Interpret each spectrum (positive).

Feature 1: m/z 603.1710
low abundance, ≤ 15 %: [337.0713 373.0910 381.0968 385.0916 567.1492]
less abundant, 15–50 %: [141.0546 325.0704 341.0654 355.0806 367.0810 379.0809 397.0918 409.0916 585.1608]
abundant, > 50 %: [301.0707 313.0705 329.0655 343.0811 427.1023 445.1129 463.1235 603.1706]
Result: Likely formula C29H30O14 ([M+H]+, ion C29H31O14+). Likely class: Flavonoids. Confidence 0.90. It comes off at 343 s.
Peaks: 603.1706 precursor; 585.1608 C29H29O13+ (loss of H2O); 567.1492 C29H27O12+ (loss of 2 H2O); 463.1235 C22H23O11+ (loss of C7H8O3); 445.1129 C22H21O10+ (loss of C7H10O4); 427.1023 C22H19O9+ (loss of C7H12O5); 409.0916 C22H17O8+ (loss of C7H14O6); 397.0918 C21H17O8+; 385.0916 C20H17O8+; 381.0968 C21H17O7+; 379.0809 C21H15O7+; 373.0910 C19H17O8+; 367.0810 C20H15O7+; 355.0806 C19H15O7+; 343.0811 C18H15O7+; 341.0654 C18H13O7+; 337.0713 C19H13O6+; 329.0655 C17H13O7+; 325.0704 C18H13O6+; 313.0705 C17H13O6+; 301.0707 C16H13O6+; 141.0546 C7H9O3+

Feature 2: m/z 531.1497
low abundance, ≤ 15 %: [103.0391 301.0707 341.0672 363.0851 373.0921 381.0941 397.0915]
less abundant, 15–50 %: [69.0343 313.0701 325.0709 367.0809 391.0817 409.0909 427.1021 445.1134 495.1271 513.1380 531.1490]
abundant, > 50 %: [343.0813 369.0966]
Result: Likely formula C26H26O12 ([M+H]+, ion C26H27O12+). Likely class: Flavonoids. Confidence 0.99. It comes off at 343 s.
Peaks: 531.1490 precursor; 513.1380 C26H25O11+ (loss of H2O); 495.1271 C26H23O10+ (loss of 2 H2O); 445.1134 C22H21O10+ (loss of C4H6O2); 427.1021 C22H19O9+ (loss of C4H8O3); 409.0909 C22H17O8+ (loss of C4H10O4); 397.0915 C21H17O8+ (loss of C5H10O4); 369.0966 C20H17O7+ (loss of C6H10O5); 367.0809 C20H15O7+ (loss of C6H12O5); 343.0813 C18H15O7+ (loss of C8H12O5); 325.0709 C18H13O6+; 313.0701 C17H13O6+; 301.0707 C16H13O6+; 103.0391 C4H7O3+; 69.0343 C4H5O+
Chance of each structure for C26H26O12 [M+H]+: CC=CC(=O)OCC1OC(c2c(O)cc(O)c3c(=O)cc(-c4ccc(O)c(OC)c4)oc23)C(O)C(O)C1O (in silico), p=0.07; CC=CC(=O)OCC1OC(c2c(O)cc3oc(-c4ccc(O)c(OC)c4)cc(=O)c3c2O)C(O)C(O)C1O (in silico), p=0.04; something else, p=0.89

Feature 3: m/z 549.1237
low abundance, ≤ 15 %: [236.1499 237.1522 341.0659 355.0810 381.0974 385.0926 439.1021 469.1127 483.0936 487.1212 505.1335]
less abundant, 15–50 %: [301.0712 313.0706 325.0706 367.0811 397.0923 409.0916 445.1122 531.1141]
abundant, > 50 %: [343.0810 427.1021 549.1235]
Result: Likely formula C25H24O14 ([M+H]+, ion C25H25O14+). Likely class: Flavonoids. Confidence 1.00. It comes off at 343 s.
Peaks: 549.1235 precursor; 531.1141 C25H23O13+ (loss of H2O); 505.1335 C24H25O12+ (loss of CO2); 487.1212 C24H23O11+ (loss of CH2O3); 483.0936 C24H19O11+ (loss of CH6O3); 469.1127 C24H21O10+ (loss of CH4O4); 445.1122 C22H21O10+ (loss of C3H4O4); 439.1021 C23H19O9+ (loss of C2H6O5); 427.1021 C22H19O9+ (loss of C3H6O5); 409.0916 C22H17O8+ (loss of C3H8O6); 397.0923 C21H17O8+ (loss of C4H8O6); 385.0926 C20H17O8+ (loss of C5H8O6); 381.0974 C21H17O7+ (loss of C4H8O7); 367.0811 C20H15O7+ (loss of C5H10O7); 355.0810 C19H15O7+ (loss of C6H10O7); 343.0810 C18H15O7+; 341.0659 C18H13O7+; 325.0706 C18H13O6+; 313.0706 C17H13O6+; 301.0712 C16H13O6+

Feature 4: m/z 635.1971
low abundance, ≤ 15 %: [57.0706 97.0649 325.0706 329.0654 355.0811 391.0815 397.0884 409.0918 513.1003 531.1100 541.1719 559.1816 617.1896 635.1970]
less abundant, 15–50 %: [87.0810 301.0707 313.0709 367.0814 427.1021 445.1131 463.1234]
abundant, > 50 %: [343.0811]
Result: Likely formula C30H34O15 ([M+H]+, ion C30H35O15+). Likely class: Flavonoids. Confidence 1.00. It comes off at 343 s.
Peaks: 635.1970 precursor; 559.1816 C28H31O12+ (loss of C2H4O3); 541.1719 C28H29O11+ (loss of C2H6O4); 463.1234 C22H23O11+ (loss of C8H12O4); 445.1131 C22H21O10+ (loss of C8H14O5); 427.1021 C22H19O9+; 409.0918 C22H17O8+; 367.0814 C20H15O7+; 355.0811 C19H15O7+; 343.0811 C18H15O7+; 329.0654 C17H13O7+; 325.0706 C18H13O6+; 313.0709 C17H13O6+; 301.0707 C16H13O6+; 97.0649 C6H9O+; 87.0810 C5H11O+; 57.0706 C4H9+

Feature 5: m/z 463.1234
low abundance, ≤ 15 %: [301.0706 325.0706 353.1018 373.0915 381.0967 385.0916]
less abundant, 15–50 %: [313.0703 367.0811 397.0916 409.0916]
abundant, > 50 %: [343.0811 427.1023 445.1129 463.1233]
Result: Composition C22H23O11+; not identified further. Likely class: Flavonoids. Confidence 1.00. It comes off at 344 s.
Peaks: 463.1233 precursor; 445.1129 C22H21O10+ (loss of H2O); 427.1023 C22H19O9+ (loss of 2 H2O); 409.0916 C22H17O8+ (loss of 3 H2O); 397.0916 C21H17O8+ (loss of CH6O3); 381.0967 C21H17O7+ (loss of CH6O4); 373.0915 C19H17O8+ (loss of C3H6O3); 367.0811 C20H15O7+ (loss of C2H8O4); 353.1018 C20H17O6+ (loss of C2H6O5); 343.0811 C18H15O7+ (loss of C4H8O4); 325.0706 C18H13O6+ (loss of C4H10O5); 313.0703 C17H13O6+ (loss of C5H10O5); 301.0706 C16H13O6+ (loss of C6H10O5)

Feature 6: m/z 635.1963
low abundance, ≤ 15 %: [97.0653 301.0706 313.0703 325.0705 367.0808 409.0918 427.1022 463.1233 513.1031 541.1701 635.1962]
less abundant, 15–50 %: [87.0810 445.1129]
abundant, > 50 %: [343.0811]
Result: Likely formula C30H34O15 ([M+H]+, ion C30H35O15+). Likely class: Flavonoids. Confidence 1.00. It comes off at 345 s.
Peaks: 635.1962 precursor; 541.1701 C28H29O11+ (loss of C2H6O4); 463.1233 C22H23O11+ (loss of C8H12O4); 445.1129 C22H21O10+ (loss of C8H14O5); 427.1022 C22H19O9+; 409.0918 C22H17O8+; 367.0808 C20H15O7+; 343.0811 C18H15O7+; 325.0705 C18H13O6+; 313.0703 C17H13O6+; 301.0706 C16H13O6+; 87.0810 C5H11O+

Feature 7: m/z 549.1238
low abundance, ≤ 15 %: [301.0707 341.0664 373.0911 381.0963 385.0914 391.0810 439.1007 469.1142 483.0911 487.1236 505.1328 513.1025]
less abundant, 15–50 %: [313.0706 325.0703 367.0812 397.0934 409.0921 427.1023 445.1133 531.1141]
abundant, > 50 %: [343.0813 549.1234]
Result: Likely formula C25H24O14 ([M+H]+, ion C25H25O14+). Likely class: Flavonoids. Confidence 1.00. It comes off at 345 s.
Peaks: 549.1234 precursor; 531.1141 C25H23O13+ (loss of H2O); 513.1025 C25H21O12+ (loss of 2 H2O); 505.1328 C24H25O12+ (loss of CO2); 487.1236 C24H23O11+ (loss of CH2O3); 483.0911 C24H19O11+ (loss of CH6O3); 469.1142 C24H21O10+ (loss of CH4O4); 445.1133 C22H21O10+ (loss of C3H4O4); 439.1007 C23H19O9+ (loss of C2H6O5); 427.1023 C22H19O9+ (loss of C3H6O5); 409.0921 C22H17O8+ (loss of C3H8O6); 397.0934 C21H17O8+ (loss of C4H8O6); 391.0810 C22H15O7+ (loss of C3H10O7); 385.0914 C20H17O8+ (loss of C5H8O6); 381.0963 C21H17O7+ (loss of C4H8O7); 373.0911 C19H17O8+ (loss of C6H8O6); 367.0812 C20H15O7+ (loss of C5H10O7); 343.0813 C18H15O7+; 341.0664 C18H13O7+; 325.0703 C18H13O6+; 313.0706 C17H13O6+; 301.0707 C16H13O6+

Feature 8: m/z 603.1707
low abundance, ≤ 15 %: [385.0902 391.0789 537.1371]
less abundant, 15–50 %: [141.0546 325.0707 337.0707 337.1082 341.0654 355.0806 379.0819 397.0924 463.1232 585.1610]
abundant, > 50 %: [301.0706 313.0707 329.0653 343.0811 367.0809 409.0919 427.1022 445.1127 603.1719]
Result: Likely formula C29H30O14 ([M+H]+, ion C29H31O14+). Likely class: Flavonoids. Confidence 0.90. It comes off at 345 s.
Peaks: 603.1719 precursor; 585.1610 C29H29O13+ (loss of H2O); 537.1371 C28H25O11+ (loss of CH6O3); 463.1232 C22H23O11+ (loss of C7H8O3); 445.1127 C22H21O10+ (loss of C7H10O4); 427.1022 C22H19O9+ (loss of C7H12O5); 409.0919 C22H17O8+ (loss of C7H14O6); 397.0924 C21H17O8+; 385.0902 C20H17O8+; 379.0819 C21H15O7+; 367.0809 C20H15O7+; 355.0806 C19H15O7+; 343.0811 C18H15O7+; 341.0654 C18H13O7+; 337.1082 C20H17O5+; 337.0707 C19H13O6+; 329.0653 C17H13O7+; 325.0707 C18H13O6+; 313.0707 C17H13O6+; 301.0706 C16H13O6+; 141.0546 C7H9O3+

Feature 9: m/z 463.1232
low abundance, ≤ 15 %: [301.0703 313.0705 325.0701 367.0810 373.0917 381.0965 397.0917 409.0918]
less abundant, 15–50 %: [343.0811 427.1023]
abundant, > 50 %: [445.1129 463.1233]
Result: Composition C22H23O11+; not identified further. Likely class: Flavonoids. Confidence 1.00. It comes off at 345 s.
Peaks: 463.1233 precursor; 445.1129 C22H21O10+ (loss of H2O); 427.1023 C22H19O9+ (loss of 2 H2O); 409.0918 C22H17O8+ (loss of 3 H2O); 397.0917 C21H17O8+ (loss of CH6O3); 381.0965 C21H17O7+ (loss of CH6O4); 373.0917 C19H17O8+ (loss of C3H6O3); 367.0810 C20H15O7+ (loss of C2H8O4); 343.0811 C18H15O7+ (loss of C4H8O4); 325.0701 C18H13O6+ (loss of C4H10O5); 313.0705 C17H13O6+ (loss of C5H10O5); 301.0703 C16H13O6+ (loss of C6H10O5)

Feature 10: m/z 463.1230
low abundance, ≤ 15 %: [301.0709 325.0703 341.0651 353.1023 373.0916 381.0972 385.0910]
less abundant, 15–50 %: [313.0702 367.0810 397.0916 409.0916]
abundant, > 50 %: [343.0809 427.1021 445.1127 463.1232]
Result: Composition C22H23O11+; not identified further. Likely class: Flavonoids. Confidence 1.00. It comes off at 346 s.
Peaks: 463.1232 precursor; 445.1127 C22H21O10+ (loss of H2O); 427.1021 C22H19O9+ (loss of 2 H2O); 409.0916 C22H17O8+ (loss of 3 H2O); 397.0916 C21H17O8+ (loss of CH6O3); 381.0972 C21H17O7+ (loss of CH6O4); 373.0916 C19H17O8+ (loss of C3H6O3); 367.0810 C20H15O7+ (loss of C2H8O4); 353.1023 C20H17O6+ (loss of C2H6O5); 343.0809 C18H15O7+ (loss of C4H8O4); 325.0703 C18H13O6+ (loss of C4H10O5); 313.0702 C17H13O6+ (loss of C5H10O5); 301.0709 C16H13O6+ (loss of C6H10O5)

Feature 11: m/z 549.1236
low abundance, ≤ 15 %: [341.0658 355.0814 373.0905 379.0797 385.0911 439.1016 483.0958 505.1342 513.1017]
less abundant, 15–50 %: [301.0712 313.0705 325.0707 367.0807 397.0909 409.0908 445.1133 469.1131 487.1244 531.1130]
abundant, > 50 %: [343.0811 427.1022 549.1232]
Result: Likely formula C25H24O14 ([M+H]+, ion C25H25O14+). Likely class: Flavonoids. Confidence 1.00. It comes off at 347 s.
Peaks: 549.1232 precursor; 531.1130 C25H23O13+ (loss of H2O); 513.1017 C25H21O12+ (loss of 2 H2O); 505.1342 C24H25O12+ (loss of CO2); 487.1244 C24H23O11+ (loss of CH2O3); 469.1131 C24H21O10+ (loss of CH4O4); 445.1133 C22H21O10+ (loss of C3H4O4); 439.1016 C23H19O9+ (loss of C2H6O5); 427.1022 C22H19O9+ (loss of C3H6O5); 409.0908 C22H17O8+ (loss of C3H8O6); 397.0909 C21H17O8+ (loss of C4H8O6); 385.0911 C20H17O8+ (loss of C5H8O6); 379.0797 C21H15O7+ (loss of C4H10O7); 373.0905 C19H17O8+ (loss of C6H8O6); 367.0807 C20H15O7+ (loss of C5H10O7); 355.0814 C19H15O7+ (loss of C6H10O7); 343.0811 C18H15O7+; 341.0658 C18H13O7+; 325.0707 C18H13O6+; 313.0705 C17H13O6+; 301.0712 C16H13O6+

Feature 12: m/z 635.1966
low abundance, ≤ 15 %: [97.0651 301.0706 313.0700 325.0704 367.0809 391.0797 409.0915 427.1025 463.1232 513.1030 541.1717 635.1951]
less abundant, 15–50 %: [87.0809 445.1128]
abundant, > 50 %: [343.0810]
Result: Likely formula C30H34O15 ([M+H]+, ion C30H35O15+). Likely class: Flavonoids. Confidence 1.00. It comes off at 347 s.
Peaks: 635.1951 precursor; 541.1717 C28H29O11+ (loss of C2H6O4); 463.1232 C22H23O11+ (loss of C8H12O4); 445.1128 C22H21O10+ (loss of C8H14O5); 427.1025 C22H19O9+; 409.0915 C22H17O8+; 367.0809 C20H15O7+; 343.0810 C18H15O7+; 325.0704 C18H13O6+; 313.0700 C17H13O6+; 301.0706 C16H13O6+; 87.0809 C5H11O+

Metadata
Species: Cytisus scoparius
Mass spectrometer: Orbitrap Fusion
This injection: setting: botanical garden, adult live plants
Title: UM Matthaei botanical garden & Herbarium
